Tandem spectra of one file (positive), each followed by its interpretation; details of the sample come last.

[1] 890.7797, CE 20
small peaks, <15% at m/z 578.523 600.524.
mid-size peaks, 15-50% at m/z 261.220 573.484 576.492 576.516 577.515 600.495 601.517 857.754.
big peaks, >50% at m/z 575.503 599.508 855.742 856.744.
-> Ion formula C55H104NO7+; adduct and structure open. Class: Glycerolipids. It comes off at 427 s.
Annotated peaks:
- 261.220 = C18H29O+
- 573.484 = C37H65O4+
- 575.503 = C37H67O4+
- 600.524 = C35H70NO6+
- 601.517 = C39H69O4+
- 855.742 = C55H99O6+
- 856.744 = C54H98NO6+

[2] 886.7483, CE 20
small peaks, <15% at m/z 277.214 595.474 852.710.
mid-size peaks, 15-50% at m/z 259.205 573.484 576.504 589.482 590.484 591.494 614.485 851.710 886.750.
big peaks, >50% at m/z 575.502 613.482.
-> Likely formula C55H96O7 ([M+NH4]+, ion C55H100NO7+). Class: Glycerolipids. It comes off at 428 s.
Annotated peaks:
- 259.205 = C18H27O+
- 575.502 = C37H67O4+
- 589.482 = C37H65O5+
- 613.482 = C39H65O5+
- 851.710 = C55H95O6+
- 852.710 = C54H94NO6+
- 886.750 = precursor

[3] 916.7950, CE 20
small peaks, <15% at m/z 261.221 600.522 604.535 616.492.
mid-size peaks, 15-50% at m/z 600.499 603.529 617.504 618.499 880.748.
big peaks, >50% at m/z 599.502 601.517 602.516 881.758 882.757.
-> Ion formula C57H106NO7+; adduct and structure open. Class: Glycerolipids. It comes off at 429 s.
Annotated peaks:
- 261.221 = C18H29O+
- 599.502 = C39H67O4+
- 600.499 = C38H66NO4+
- 600.522 = C35H70NO6+
- 601.517 = C39H69O4+
- 602.516 = C38H68NO4+
- 616.492 = C38H66NO5+
- 617.504 = C38H67NO5+•
- 880.748 = C57H100O6+•
- 881.758 = C57H101O6+
- 882.757 = C56H100NO6+

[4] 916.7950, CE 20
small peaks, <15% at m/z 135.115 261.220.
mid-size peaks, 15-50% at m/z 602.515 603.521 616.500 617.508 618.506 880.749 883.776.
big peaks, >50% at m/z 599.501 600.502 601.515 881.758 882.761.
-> Ion formula C57H106NO7+; adduct and structure open. Class: Glycerolipids. It comes off at 430 s.
Annotated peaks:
- 261.220 = C18H29O+
- 599.501 = C39H67O4+
- 600.502 = C38H66NO4+
- 601.515 = C39H69O4+
- 602.515 = C38H68NO4+
- 618.506 = C38H68NO5+
- 880.749 = C57H100O6+•
- 881.758 = C57H101O6+

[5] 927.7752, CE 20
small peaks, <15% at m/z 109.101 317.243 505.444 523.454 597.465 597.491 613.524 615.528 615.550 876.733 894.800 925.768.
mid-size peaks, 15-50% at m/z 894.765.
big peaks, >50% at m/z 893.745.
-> Ion formula C57H103N2O7+; adduct and structure open. Another ion of the same compound would help confirm this. It comes off at 430 s.
Annotated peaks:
- 109.101 = C8H13+
- 317.243 = C16H33N2O4+
- 505.444 = C29H61O6+
- 523.454 = C36H59O2+
- 597.465 = C37H61N2O4+
- 597.491 = C39H65O4+
- 615.528 = C35H71N2O6+
- 876.733 = C56H96N2O5+•
- 893.745 = C57H99NO6+•

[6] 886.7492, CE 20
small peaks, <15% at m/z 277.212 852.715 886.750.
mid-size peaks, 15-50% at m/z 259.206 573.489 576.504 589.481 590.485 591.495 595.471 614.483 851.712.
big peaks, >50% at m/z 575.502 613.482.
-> Likely formula C55H96O7 ([M+NH4]+, ion C55H100NO7+). Class: Glycerolipids. It comes off at 430 s.
Annotated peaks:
- 259.206 = C18H27O+
- 573.489 = C37H65O4+
- 575.502 = C37H67O4+
- 589.481 = C37H65O5+
- 591.495 = C37H67O5+
- 613.482 = C39H65O5+
- 851.712 = C55H95O6+
- 852.715 = C55H96O6+•
- 886.750 = precursor

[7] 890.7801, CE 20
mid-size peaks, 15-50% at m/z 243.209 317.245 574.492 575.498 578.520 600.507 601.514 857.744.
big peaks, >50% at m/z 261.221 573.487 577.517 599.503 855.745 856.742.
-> Ion formula C55H104NO7+; adduct and structure open. Class: Glycerolipids. It comes off at 431 s.
Annotated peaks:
- 243.209 = C18H27+
- 261.221 = C18H29O+
- 573.487 = C37H65O4+
- 577.517 = C37H69O4+
- 855.745 = C55H99O6+
- 856.742 = C54H98NO6+

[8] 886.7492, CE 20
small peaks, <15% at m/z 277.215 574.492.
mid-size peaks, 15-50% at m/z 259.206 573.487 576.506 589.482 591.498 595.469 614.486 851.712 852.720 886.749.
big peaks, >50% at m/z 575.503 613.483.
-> Likely formula C55H96O7 ([M+NH4]+, ion C55H100NO7+). Class: Glycerolipids. It comes off at 431 s.
Annotated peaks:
- 259.206 = C18H27O+
- 277.215 = C18H29O2+
- 573.487 = C37H65O4+
- 575.503 = C37H67O4+
- 589.482 = C37H65O5+
- 591.498 = C37H67O5+
- 613.483 = C39H65O5+
- 851.712 = C55H95O6+
- 852.720 = C55H96O6+•
- 886.749 = precursor

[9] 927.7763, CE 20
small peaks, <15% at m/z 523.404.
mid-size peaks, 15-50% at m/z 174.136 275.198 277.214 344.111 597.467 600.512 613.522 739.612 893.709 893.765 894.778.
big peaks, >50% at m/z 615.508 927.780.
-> Ion formula C57H103N2O7+; adduct and structure open. Another ion of the same compound would help confirm this. It comes off at 432 s.
Annotated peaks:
- 344.111 = C18H18NO6+
- 523.404 = C34H53NO3+•
- 600.512 = C39H68O4+•
- 613.522 = C40H69O4+
- 615.508 = C38H67N2O4+
- 739.612 = C47H81NO5+•
- 927.780 = precursor

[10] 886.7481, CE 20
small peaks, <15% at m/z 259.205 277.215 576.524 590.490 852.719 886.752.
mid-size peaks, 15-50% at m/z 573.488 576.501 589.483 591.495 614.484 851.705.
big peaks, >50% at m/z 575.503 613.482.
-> Ion formula C55H100NO7+; adduct and structure open. Class: Glycerolipids. It comes off at 432 s.
Annotated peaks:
- 259.205 = C18H27O+
- 277.215 = C18H29O2+
- 573.488 = C37H65O4+
- 575.503 = C37H67O4+
- 576.501 = C36H66NO4+
- 576.524 = C41H68O+•
- 589.483 = C37H65O5+
- 590.490 = C37H66O5+•
- 591.495 = C37H67O5+
- 613.482 = C39H65O5+
- 852.719 = C55H96O6+•
- 886.752 = precursor

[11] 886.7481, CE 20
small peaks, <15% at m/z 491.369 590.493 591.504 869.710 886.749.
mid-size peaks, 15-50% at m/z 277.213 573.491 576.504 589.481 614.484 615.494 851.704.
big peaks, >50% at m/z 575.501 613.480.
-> Ion formula C55H100NO7+; adduct and structure open. Class: Glycerolipids. It comes off at 433 s.
Annotated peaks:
- 573.491 = C37H65O4+
- 575.501 = C37H67O4+
- 589.481 = C37H65O5+
- 590.493 = C37H66O5+•
- 613.480 = C39H65O5+
- 886.749 = precursor

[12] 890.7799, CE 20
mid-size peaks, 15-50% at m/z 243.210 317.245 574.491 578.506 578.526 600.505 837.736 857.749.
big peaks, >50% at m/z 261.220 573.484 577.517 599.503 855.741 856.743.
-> Ion formula C55H104NO7+; adduct and structure open. Class: Glycerolipids. It comes off at 434 s.
Annotated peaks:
- 243.210 = C18H27+
- 573.484 = C37H65O4+
- 577.517 = C37H69O4+
- 837.736 = C55H97O5+
- 855.741 = C55H99O6+
- 856.743 = C54H98NO6+

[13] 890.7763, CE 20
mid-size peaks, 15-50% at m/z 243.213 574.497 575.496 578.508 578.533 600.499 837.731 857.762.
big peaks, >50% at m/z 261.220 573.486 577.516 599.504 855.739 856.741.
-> Ion formula C55H104NO7+; adduct and structure open. Class: Glycerolipids. It comes off at 435 s.
Annotated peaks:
- 261.220 = C18H29O+
- 573.486 = C37H65O4+
- 574.497 = C37H66O4+•
- 577.516 = C37H69O4+
- 837.731 = C55H97O5+
- 855.739 = C55H99O6+
- 856.741 = C54H98NO6+

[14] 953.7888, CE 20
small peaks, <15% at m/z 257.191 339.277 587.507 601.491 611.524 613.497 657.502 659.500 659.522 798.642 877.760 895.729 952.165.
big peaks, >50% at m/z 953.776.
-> Ion formula C59H105N2O7+; adduct and structure open. Another ion of the same compound would help confirm this. It comes off at 435 s.
Annotated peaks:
- 257.191 = C18H25O+
- 587.507 = C41H65NO+•
- 611.524 = C37H71O6+
- 613.497 = C38H65N2O4+
- 659.500 = C39H67N2O6+
- 659.522 = C41H71O6+
- 895.729 = C56H97NO7+•

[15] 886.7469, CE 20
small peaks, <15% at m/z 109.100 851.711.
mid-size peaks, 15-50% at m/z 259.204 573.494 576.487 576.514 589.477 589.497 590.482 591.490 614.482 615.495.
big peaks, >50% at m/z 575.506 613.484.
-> Ion formula C55H100NO7+; adduct and structure open. Class: Glycerolipids. It comes off at 435 s.
Annotated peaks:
- 109.100 = C8H13+
- 259.204 = C18H27O+
- 575.506 = C37H67O4+
- 576.514 = C37H68O4+•
- 590.482 = C36H64NO5+
- 613.484 = C39H65O5+
- 615.495 = C39H67O5+
- 851.711 = C55H95O6+

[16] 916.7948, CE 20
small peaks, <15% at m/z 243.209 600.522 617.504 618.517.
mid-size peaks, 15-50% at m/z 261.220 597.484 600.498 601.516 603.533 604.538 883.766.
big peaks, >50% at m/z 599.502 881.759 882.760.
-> Ion formula C57H106NO7+; adduct and structure open. Class: Glycerolipids. It comes off at 436 s.
Annotated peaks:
- 261.220 = C18H29O+
- 599.502 = C39H67O4+
- 600.498 = C38H66NO4+
- 600.522 = C35H70NO6+
- 601.516 = C39H69O4+
- 603.533 = C39H71O4+
- 617.504 = C38H67NO5+•
- 881.759 = C57H101O6+

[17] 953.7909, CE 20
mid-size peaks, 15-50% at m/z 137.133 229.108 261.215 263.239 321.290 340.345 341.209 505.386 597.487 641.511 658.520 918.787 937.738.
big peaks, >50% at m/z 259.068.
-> Ion formula C59H105N2O7+; adduct and structure open. Another ion of the same compound would help confirm this. It comes off at 437 s.
Annotated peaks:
- 137.133 = C10H17+
- 229.108 = C11H17O5+
- 259.068 = C10H13NO7+•
- 321.290 = C20H37N2O+
- 341.209 = C17H29N2O5+
- 658.520 = C41H70O6+•

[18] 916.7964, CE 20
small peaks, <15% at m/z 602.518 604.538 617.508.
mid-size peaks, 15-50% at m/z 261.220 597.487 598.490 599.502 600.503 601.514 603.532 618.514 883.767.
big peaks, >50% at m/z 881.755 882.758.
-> Ion formula C57H106NO7+; adduct and structure open. Class: Glycerolipids. It comes off at 439 s.
Annotated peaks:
- 599.502 = C39H67O4+
- 603.532 = C39H71O4+
- 881.755 = C57H101O6+
- 882.758 = C56H100NO6+
- 883.767 = C56H101NO6+•

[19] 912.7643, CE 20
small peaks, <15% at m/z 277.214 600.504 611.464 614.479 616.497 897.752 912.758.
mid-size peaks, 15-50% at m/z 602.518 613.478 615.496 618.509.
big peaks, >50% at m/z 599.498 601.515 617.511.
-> Ion formula C57H102NO7+; adduct and structure open. Class: Glycerolipids. It comes off at 440 s.
Annotated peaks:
- 611.464 = C39H63O5+
- 615.496 = C39H67O5+
- 617.511 = C39H69O5+
- 618.509 = C38H68NO5+
- 912.758 = precursor

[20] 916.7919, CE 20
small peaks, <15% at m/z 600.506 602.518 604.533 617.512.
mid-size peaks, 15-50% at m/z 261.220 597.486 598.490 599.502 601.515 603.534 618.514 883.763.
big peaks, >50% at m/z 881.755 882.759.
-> Ion formula C57H106NO7+; adduct and structure open. Class: Glycerolipids. It comes off at 441 s.
Annotated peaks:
- 261.220 = C18H29O+
- 599.502 = C39H67O4+
- 603.534 = C39H71O4+
- 604.533 = C38H70NO4+
- 617.512 = C39H69O5+
- 881.755 = C57H101O6+
- 882.759 = C56H100NO6+

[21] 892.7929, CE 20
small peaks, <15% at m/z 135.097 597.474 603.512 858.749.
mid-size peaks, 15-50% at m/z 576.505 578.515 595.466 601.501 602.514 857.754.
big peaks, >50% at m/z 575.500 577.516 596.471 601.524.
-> Ion formula C55H106NO7+; adduct and structure open. Class: Glycerolipids. It comes off at 441 s.
Annotated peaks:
- 575.500 = C37H67O4+
- 577.516 = C37H69O4+
- 578.515 = C36H68NO4+
- 601.501 = C35H69O7+
- 857.754 = C55H101O6+

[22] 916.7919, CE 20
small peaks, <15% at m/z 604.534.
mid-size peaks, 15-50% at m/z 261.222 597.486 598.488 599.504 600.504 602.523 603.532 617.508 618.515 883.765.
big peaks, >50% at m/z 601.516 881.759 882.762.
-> Ion formula C57H106NO7+; adduct and structure open. Class: Glycerolipids. It comes off at 441 s.
Annotated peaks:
- 261.222 = C18H29O+
- 599.504 = C39H67O4+
- 601.516 = C39H69O4+
- 602.523 = C39H70O4+•
- 603.532 = C39H71O4+
- 881.759 = C57H101O6+
- 882.762 = C57H102O6+•

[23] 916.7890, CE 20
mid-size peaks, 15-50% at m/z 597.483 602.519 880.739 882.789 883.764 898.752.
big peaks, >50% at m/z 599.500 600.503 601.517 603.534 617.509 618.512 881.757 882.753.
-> Ion formula C57H106NO7+; adduct and structure open. Class: Glycerolipids. It comes off at 443 s.
Annotated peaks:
- 601.517 = C39H69O4+
- 603.534 = C39H71O4+
- 618.512 = C38H68NO5+
- 881.757 = C57H101O6+
- 882.753 = C56H100NO6+
- 883.764 = C56H101NO6+•

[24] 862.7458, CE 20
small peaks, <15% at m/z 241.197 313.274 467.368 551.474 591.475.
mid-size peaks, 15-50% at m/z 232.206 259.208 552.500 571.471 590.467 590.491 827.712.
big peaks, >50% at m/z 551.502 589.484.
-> Ion formula C53H100NO7+; adduct and structure open. Class: Glycerolipids. It comes off at 446 s.
Annotated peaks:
- 232.206 = C16H26N+
- 313.274 = C19H37O3+
- 467.368 = C35H47+
- 551.502 = C35H67O4+
- 552.500 = C34H66NO4+
- 589.484 = C37H65O5+
- 590.491 = C37H66O5+•
- 827.712 = C53H95O6+

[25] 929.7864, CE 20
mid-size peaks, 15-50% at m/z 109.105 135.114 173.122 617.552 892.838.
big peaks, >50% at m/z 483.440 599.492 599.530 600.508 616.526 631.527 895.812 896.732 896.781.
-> Ion formula C57H105N2O7+; adduct and structure open. Another ion of the same compound would help confirm this. It comes off at 446 s.
Annotated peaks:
- 483.440 = C30H59O4+
- 599.492 = C38H65NO4+•
- 599.530 = C39H69NO3+•
- 617.552 = C40H73O4+

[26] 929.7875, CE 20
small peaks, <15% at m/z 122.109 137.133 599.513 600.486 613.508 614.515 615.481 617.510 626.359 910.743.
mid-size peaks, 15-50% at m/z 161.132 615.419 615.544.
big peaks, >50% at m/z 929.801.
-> Ion formula C57H105N2O7+; adduct and structure open. Another ion of the same compound would help confirm this. It comes off at 447 s.
Annotated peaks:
- 137.133 = C10H17+
- 161.132 = C12H17+
- 599.513 = C38H67N2O3+
- 613.508 = C39H67NO4+•
- 614.515 = C39H68NO4+
- 615.544 = C39H71N2O3+
- 617.510 = C34H69N2O7+
- 929.801 = precursor

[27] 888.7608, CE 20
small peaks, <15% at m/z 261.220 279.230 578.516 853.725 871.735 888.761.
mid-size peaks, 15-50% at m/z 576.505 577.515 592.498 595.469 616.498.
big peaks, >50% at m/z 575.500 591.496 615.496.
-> Level 3: C55H98O7 | [M+NH4]+ | TG 52:4;O or isomer. Only the total of carbons and double bonds is known. (triacylglycerol). It comes off at 448 s.
Annotated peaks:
- 261.220 = C18H29O+
- 279.230 = C18H31O2+
- 575.500 = C37H67O4+
- 591.496 = C37H67O5+
- 615.496 = C39H67O5+
- 871.735 = C55H99O7+
- 888.761 = precursor

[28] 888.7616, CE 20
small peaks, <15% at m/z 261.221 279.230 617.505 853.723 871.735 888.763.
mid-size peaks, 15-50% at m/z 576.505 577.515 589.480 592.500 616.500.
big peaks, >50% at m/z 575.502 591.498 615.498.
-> [M+NH4]+ of C55H98O7. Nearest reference: TG 52:4;O; the fit is partial. Sum composition; the individual chains are not resolved. Compound class: triacylglycerol. It comes off at 449 s.
Annotated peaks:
- 261.221 = C18H29O+
- 575.502 = C37H67O4+
- 589.480 = C37H65O5+
- 591.498 = C37H67O5+
- 615.498 = C39H67O5+
- 871.735 = C55H99O7+
- 888.763 = precursor

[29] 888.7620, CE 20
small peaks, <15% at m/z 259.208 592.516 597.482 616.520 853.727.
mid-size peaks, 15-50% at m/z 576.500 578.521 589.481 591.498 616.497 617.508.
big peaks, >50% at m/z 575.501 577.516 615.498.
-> Ion formula C55H102NO7+; adduct and structure open. Class: Glycerolipids. It comes off at 451 s.
Annotated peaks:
- 575.501 = C37H67O4+
- 576.500 = C36H66NO4+
- 577.516 = C37H69O4+
- 589.481 = C37H65O5+
- 591.498 = C37H67O5+
- 592.516 = C33H70NO7+
- 615.498 = C39H67O5+
- 616.497 = C38H66NO5+
- 853.727 = C55H97O6+

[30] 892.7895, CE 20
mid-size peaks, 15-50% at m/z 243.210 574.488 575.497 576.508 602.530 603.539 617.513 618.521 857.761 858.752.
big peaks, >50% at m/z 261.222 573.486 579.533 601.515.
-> Ion formula C55H106NO7+; adduct and structure open. Class: Glycerolipids. It comes off at 451 s.
Annotated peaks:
- 243.210 = C18H27+
- 261.222 = C18H29O+
- 576.508 = C37H68O4+•
- 579.533 = C37H71O4+
- 602.530 = C39H70O4+•
- 618.521 = C39H70O5+•
- 857.761 = C55H101O6+
- 858.752 = C54H100NO6+

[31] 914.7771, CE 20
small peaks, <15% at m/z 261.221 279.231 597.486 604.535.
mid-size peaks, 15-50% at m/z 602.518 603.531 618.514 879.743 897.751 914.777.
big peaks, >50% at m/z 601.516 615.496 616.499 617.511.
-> Ion formula C57H104NO7+; adduct and structure open. Class: Glycerolipids. It comes off at 452 s.
Annotated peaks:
- 261.221 = C18H29O+
- 279.231 = C18H31O2+
- 597.486 = C39H65O4+
- 601.516 = C39H69O4+
- 615.496 = C39H67O5+
- 617.511 = C39H69O5+
- 879.743 = C57H99O6+
- 897.751 = C57H101O7+
- 914.777 = precursor

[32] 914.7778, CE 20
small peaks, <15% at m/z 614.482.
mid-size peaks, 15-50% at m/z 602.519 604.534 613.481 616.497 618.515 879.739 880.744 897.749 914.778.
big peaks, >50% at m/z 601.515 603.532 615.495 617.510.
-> Ion formula C57H104NO7+; adduct and structure open. Class: Glycerolipids. It comes off at 453 s.
Annotated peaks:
- 603.532 = C39H71O4+
- 613.481 = C39H65O5+
- 615.495 = C39H67O5+
- 617.510 = C39H69O5+
- 879.739 = C57H99O6+
- 880.744 = C56H98NO6+
- 897.749 = C57H101O7+
- 914.778 = precursor

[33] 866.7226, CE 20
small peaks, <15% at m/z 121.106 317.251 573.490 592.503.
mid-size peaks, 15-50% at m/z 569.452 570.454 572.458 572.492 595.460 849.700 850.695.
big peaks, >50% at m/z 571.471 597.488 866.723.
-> Ion formula C55H96NO6+; adduct and structure open. Class: Glycerolipids. It comes off at 454 s.
Annotated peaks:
- 571.471 = C37H63O4+
- 572.492 = C33H66NO6+
- 573.490 = C37H65O4+
- 592.503 = C37H68O5+•
- 595.460 = C38H61NO4+•
- 597.488 = C39H65O4+
- 849.700 = C55H93O6+
- 850.695 = C54H92NO6+
- 866.723 = precursor

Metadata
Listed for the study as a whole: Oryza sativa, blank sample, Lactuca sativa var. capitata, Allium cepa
Instrument: Waters Xevo G2 Q-Tof
Sample: organism: Glycine max; tissue: seed
Study: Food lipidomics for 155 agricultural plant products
